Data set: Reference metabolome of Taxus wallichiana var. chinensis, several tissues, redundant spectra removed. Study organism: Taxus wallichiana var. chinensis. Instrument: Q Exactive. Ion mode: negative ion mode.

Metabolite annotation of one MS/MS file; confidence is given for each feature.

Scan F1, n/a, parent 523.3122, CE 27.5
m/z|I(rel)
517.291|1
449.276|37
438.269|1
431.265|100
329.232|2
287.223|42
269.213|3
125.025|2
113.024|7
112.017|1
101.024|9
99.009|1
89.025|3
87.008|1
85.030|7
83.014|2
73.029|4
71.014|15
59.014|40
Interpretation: Ion formula C25H47O11-; adduct and structure open.
Peak formulas, by exact mass: 59.014: C2H3O2-; 71.014: C3H3O2-; 73.029: C3H5O2-; 85.030: C4H5O2-; 101.024: C4H5O3-; 113.024: C5H5O3-; 287.223: C16H31O4-; 431.265: C22H39O8-; 449.276: C22H41O9-

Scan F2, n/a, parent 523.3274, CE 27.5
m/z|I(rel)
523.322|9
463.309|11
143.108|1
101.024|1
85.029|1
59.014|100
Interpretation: Ion formula C29H47O8-; adduct and structure open.
Peak formulas, by exact mass: 59.014: C2H3O2-; 523.322: C29H47O8- precursor

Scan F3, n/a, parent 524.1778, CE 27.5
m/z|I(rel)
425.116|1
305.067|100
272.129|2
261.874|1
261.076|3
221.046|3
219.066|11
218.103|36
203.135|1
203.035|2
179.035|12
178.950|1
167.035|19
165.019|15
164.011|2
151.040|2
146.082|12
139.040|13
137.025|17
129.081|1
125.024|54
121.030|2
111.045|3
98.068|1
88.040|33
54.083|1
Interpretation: Ion C24H30NO12-; neutral C24H31NO12, RDBE 10; structure open.
Peak formulas, by exact mass: 88.040: C3H6NO2-; 125.024: C6H5O3-; 137.025: C7H5O3-; 139.040: C7H7O3-; 146.082: C6H12NO3-; 165.019: C8H5O4-; 167.035: C8H7O4-; 179.035: C9H7O4-; 218.103: C9H16NO5-; 219.066: C12H11O4-; 305.067: C15H13O7-

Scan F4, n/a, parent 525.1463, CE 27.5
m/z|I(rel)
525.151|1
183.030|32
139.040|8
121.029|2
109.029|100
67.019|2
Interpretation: Precursor ion composition C20H29O16-; no structure assigned.
Peak formulas, by exact mass: 109.029: C6H5O2-; 139.040: C7H7O3-; 183.030: C8H7O5-; 525.151: C20H29O16- precursor

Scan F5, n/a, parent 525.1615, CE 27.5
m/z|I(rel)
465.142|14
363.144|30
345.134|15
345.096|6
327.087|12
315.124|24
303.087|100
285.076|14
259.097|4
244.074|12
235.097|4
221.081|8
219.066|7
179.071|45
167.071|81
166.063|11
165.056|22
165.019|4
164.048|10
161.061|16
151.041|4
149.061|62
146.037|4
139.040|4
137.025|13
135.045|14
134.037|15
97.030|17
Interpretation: Ion formula C24H29O13-; adduct and structure open.
Peak formulas, by exact mass: 97.030: C5H5O2-; 134.037: C8H6O2-•; 135.045: C8H7O2-; 137.025: C7H5O3-; 149.061: C9H9O2-; 161.061: C10H9O2-; 164.048: C9H8O3-•; 165.056: C9H9O3-; 166.063: C9H10O3-•; 167.071: C9H11O3-; 179.071: C10H11O3-; 219.066: C12H11O4-; 221.081: C12H13O4-; 235.097: C13H15O4-; 244.074: C14H12O4-•; 303.087: C16H15O6-; 315.124: C18H19O5-; 327.087: C18H15O6-; 345.134: C19H21O6-; 363.144: C19H23O7-; 465.142: C22H25O11-

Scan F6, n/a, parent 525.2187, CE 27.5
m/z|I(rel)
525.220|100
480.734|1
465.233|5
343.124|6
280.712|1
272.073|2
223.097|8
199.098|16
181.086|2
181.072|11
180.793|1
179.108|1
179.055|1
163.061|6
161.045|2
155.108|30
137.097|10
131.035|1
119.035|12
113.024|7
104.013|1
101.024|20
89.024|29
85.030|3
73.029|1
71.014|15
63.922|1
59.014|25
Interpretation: Likely formula C22H38O14 ([M-H]-, ion C22H37O14-). Class: Saccharolipids.
Peak formulas, by exact mass: 59.014: C2H3O2-; 71.014: C3H3O2-; 73.029: C3H5O2-; 85.030: C4H5O2-; 89.024: C3H5O3-; 101.024: C4H5O3-; 113.024: C5H5O3-; 119.035: C4H7O4-; 131.035: C5H7O4-; 137.097: C9H13O-; 155.108: C9H15O2-; 161.045: C6H9O5-; 163.061: C6H11O5-; 181.072: C6H13O6-; 199.098: C10H15O4-; 223.097: C12H15O4-; 343.124: C12H23O11-; 525.220: C22H37O14- precursor

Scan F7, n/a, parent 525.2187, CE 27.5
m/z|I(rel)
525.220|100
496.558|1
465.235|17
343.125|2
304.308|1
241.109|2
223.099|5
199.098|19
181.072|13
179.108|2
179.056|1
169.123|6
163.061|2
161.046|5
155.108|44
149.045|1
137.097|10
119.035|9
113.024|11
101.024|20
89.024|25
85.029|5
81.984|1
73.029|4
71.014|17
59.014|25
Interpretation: Likely formula C22H38O14 ([M-H]-, ion C22H37O14-). Class: Saccharolipids.
Peak formulas, by exact mass: 59.014: C2H3O2-; 71.014: C3H3O2-; 73.029: C3H5O2-; 85.029: C4H5O2-; 89.024: C3H5O3-; 101.024: C4H5O3-; 113.024: C5H5O3-; 119.035: C4H7O4-; 137.097: C9H13O-; 155.108: C9H15O2-; 161.046: C6H9O5-; 163.061: C6H11O5-; 169.123: C10H17O2-; 179.108: C11H15O2-; 181.072: C6H13O6-; 199.098: C10H15O4-; 223.099: C12H15O4-; 343.125: C12H23O11-; 525.220: C22H37O14- precursor

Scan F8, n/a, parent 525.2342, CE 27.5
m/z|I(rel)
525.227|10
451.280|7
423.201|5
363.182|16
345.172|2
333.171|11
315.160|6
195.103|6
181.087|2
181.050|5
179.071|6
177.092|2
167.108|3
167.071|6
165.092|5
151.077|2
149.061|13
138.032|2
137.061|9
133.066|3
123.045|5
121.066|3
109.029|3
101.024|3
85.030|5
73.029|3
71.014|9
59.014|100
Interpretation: Likely formula C26H38O11 ([M-H]-, ion C26H37O11-).
Peak formulas, by exact mass: 59.014: C2H3O2-; 71.014: C3H3O2-; 85.030: C4H5O2-; 123.045: C7H7O2-; 137.061: C8H9O2-; 149.061: C9H9O2-; 165.092: C10H13O2-; 167.071: C9H11O3-; 179.071: C10H11O3-; 181.050: C9H9O4-; 195.103: C11H15O3-; 315.160: C19H23O4-; 333.171: C19H25O5-; 363.182: C20H27O6-
